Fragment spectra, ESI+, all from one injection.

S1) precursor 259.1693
+++ over 50%:
259.1694 [precursor]
++ 15 to 50%:
119.0856 [C9H11+], 201.1274 [C14H17O+], 241.1591 [C17H21O+]
+ up to 15%:
93.0699 [C7H9+], 95.0856 [C7H11+], 105.0699 [C8H9+], 107.0856 [C8H11+], 109.0649 [C7H9O+], 111.0805 [C7H11O+], 131.0856 [C10H11+], 133.1012, 135.0805, 143.0856 [C11H11+], 145.1012 [C11H13+], 147.0805 [C10H11O+], 149.0961, 157.1012 [C12H13+], 159.0806 [C11H11O+], 159.1169 [C12H15+], 171.1168 [C13H15+], 173.0962 [C12H13O+], 173.1325 [C13H17+], 183.1169 [C14H15+], 185.0961 [C13H13O+], 189.1275 [C13H17O+], 199.1119 [C14H15O+], 199.1481 [C15H19+]
Composition C17H23O2+; not identified further. Eluted at 7.1 min.

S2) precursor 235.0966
+++ over 50%:
99.0263, 123.0440 [C7H7O2+], 189.0911 [C12H13O2+], 189.1273
++ 15 to 50%:
97.0648 [C6H9O+], 105.0699 [C8H9+], 109.0648 [C7H9O+], 119.0855 [C9H11+], 131.0856 [C10H11+], 133.1012, 135.0804, 143.0856 [C11H11+], 147.0805 [C10H11O+], 147.1169 [C11H15+], 157.1013 [C12H13+], 161.0962 [C11H13O+], 165.0910 [C10H13O2+], 171.0805 [C12H11O+], 171.1169, 175.0755 [C11H11O2+], 175.1117, 177.0911 [C11H13O2+], 193.0860 [C11H13O3+], 199.1117, 207.1016 [C12H15O3+], 217.0867 [C13H13O3+], 217.1222, 235.0976 [precursor]
Composition C13H15O4+; not identified further. Eluted at 5.6 min.

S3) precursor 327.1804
+++ over 50%:
99.0441 [C5H7O2+], 123.0805, 183.1017 [C10H15O3+], 249.1487 [C15H21O3+], 267.1593 [C15H23O4+], 309.1707 [C17H25O5+]
++ 15 to 50%:
81.0701 [C6H9+], 93.0699 [C7H9+], 95.0855 [C7H11+], 97.0648 [C6H9O+], 107.0855 [C8H11+], 109.0649 [C7H9O+], 111.0805 [C7H11O+], 119.0856 [C9H11+], 121.1012, 133.1012, 135.0805, 139.0754 [C8H11O2+], 149.0962, 153.0911 [C9H13O2+], 165.0911 [C10H13O2+], 167.1068 [C10H15O2+], 189.1275 [C13H17O+], 191.1067 [C12H15O2+], 209.1171 [C12H17O3+], 231.1382 [C15H19O2+], 273.1488 [C17H21O3+], 291.1592 [C17H23O4+]
Composition C17H27O6+; not identified further. Eluted at 6.9 min.

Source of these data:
Source given for the study: environmental samples
MS platform: Q Exactive
Preparation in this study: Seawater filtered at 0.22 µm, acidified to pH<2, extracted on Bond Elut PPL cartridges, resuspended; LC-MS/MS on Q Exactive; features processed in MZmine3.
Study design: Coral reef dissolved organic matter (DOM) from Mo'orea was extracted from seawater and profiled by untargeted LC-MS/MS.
Setting: coral reef, Mo'orea
Material: seawater DOM (PPL extract)
Method: Q Exactive LC-MS/MS, PPL extract
Study: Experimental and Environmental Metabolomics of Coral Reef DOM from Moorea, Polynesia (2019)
